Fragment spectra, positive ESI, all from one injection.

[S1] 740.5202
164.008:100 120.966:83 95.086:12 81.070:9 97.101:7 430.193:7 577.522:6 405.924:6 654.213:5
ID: Ion C39H76NNaO8P+, likely [M+Na]+ of C39H76NO8P; structure open. Class: Glycerophospholipids. Retention 11.7 min.
Fragment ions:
  m/z 81.070 C6H9+
  m/z 95.086 C7H11+
  m/z 97.101 C7H13+
  m/z 164.008 C2H8NNaO4P+

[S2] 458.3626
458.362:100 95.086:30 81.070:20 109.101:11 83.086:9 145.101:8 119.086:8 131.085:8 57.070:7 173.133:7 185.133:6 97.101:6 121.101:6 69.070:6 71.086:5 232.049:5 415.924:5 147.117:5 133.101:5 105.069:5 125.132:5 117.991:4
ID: Ion formula C29H48NO3+; adduct and structure open. Retention 10.1 min.
Fragment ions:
  m/z 57.070 C4H9+
  m/z 69.070 C5H9+
  m/z 71.086 C5H11+
  m/z 81.070 C6H9+
  m/z 83.086 C6H11+
  m/z 95.086 C7H11+
  m/z 97.101 C7H13+
  m/z 105.069 C8H9+
  m/z 109.101 C8H13+
  m/z 119.086 C9H11+
  m/z 121.101 C9H13+
  m/z 125.132 C9H17+
  m/z 131.085 C10H11+
  m/z 133.101 C10H13+
  m/z 145.101 C11H13+
  m/z 147.117 C11H15+
  m/z 173.133 C13H17+
  m/z 185.133 C14H17+
  m/z 458.362 precursor

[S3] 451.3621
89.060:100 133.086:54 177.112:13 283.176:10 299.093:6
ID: Ion C24H51O7+, likely [M+H]+ of C24H50O7; structure open. Class: Organooxygen compounds. Retention 7.0 min.
Fragment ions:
  m/z 283.176 C12H27O7+
Possible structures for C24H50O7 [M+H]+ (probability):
  Hexaethylene glycol monododecyl ether, CCCCCCCCCCCCOCCOCCOCCOCCOCCOCCO (0.45)
  something else (0.55)

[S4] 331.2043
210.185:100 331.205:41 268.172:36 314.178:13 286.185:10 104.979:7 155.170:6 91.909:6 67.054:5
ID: Ion formula C16H31N2O3S+; adduct and structure open. Class: Carboxylic acids and derivatives. Retention 3.7 min.
Fragment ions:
  m/z 67.054 C5H7+
  m/z 210.185 C13H24NO+
  m/z 268.172 C15H26NOS+
  m/z 286.185 C15H28NO2S+
  m/z 314.178 C16H28NO3S+
  m/z 331.205 precursor

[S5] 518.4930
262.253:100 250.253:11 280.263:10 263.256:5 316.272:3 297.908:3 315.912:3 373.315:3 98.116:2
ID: Ion C34H64NO2+, likely [M+H-H2O]+ of C34H65NO3; structure open. Retention 9.9 min.
Fragment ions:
  m/z 250.253 C17H32N+
  m/z 262.253 C18H32N+
  m/z 280.263 C18H34NO+

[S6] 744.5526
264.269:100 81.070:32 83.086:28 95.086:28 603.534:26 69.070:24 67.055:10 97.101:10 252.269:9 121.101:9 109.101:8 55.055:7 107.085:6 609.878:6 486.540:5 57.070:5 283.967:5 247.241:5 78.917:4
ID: Ion C41H79NO8P+, likely [M+H]+ of C41H78NO8P; structure open. Class: Glycerophospholipids. Retention 9.9 min.
Fragment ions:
  m/z 55.055 C4H7+
  m/z 57.070 C4H9+
  m/z 67.055 C5H7+
  m/z 69.070 C5H9+
  m/z 81.070 C6H9+
  m/z 83.086 C6H11+
  m/z 95.086 C7H11+
  m/z 97.101 C7H13+
  m/z 107.085 C8H11+
  m/z 109.101 C8H13+
  m/z 121.101 C9H13+
  m/z 252.269 C17H34N+
  m/z 264.269 C18H34N+
  m/z 603.534 C39H71O4+

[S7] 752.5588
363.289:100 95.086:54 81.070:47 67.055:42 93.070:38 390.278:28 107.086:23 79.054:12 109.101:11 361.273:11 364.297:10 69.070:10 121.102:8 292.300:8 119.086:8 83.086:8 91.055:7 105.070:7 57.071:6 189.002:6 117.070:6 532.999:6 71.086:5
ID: Ion formula C43H79NO7P+; adduct and structure open. Class: Glycerophospholipids. Retention 9.0 min.
Fragment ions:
  m/z 57.071 C4H9+
  m/z 67.055 C5H7+
  m/z 69.070 C5H9+
  m/z 71.086 C5H11+
  m/z 79.054 C6H7+
  m/z 81.070 C6H9+
  m/z 83.086 C6H11+
  m/z 91.055 C7H7+
  m/z 93.070 C7H9+
  m/z 95.086 C7H11+
  m/z 105.070 C8H9+
  m/z 107.086 C8H11+
  m/z 109.101 C8H13+
  m/z 117.070 C9H9+
  m/z 119.086 C9H11+
  m/z 121.102 C9H13+
  m/z 292.300 C20H38N+
  m/z 361.273 C23H37O3+
  m/z 363.289 C23H39O3+
  m/z 364.297 C19H43NO3P+
  m/z 390.278 C20H41NO4P+

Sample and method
Species: Mus musculus
MS platform: Q Exactive
Preparation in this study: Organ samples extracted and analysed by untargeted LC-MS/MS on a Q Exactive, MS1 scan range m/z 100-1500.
Sample metadata: sex: female
Dataset: ABX 3D Mouse Plates 22-28
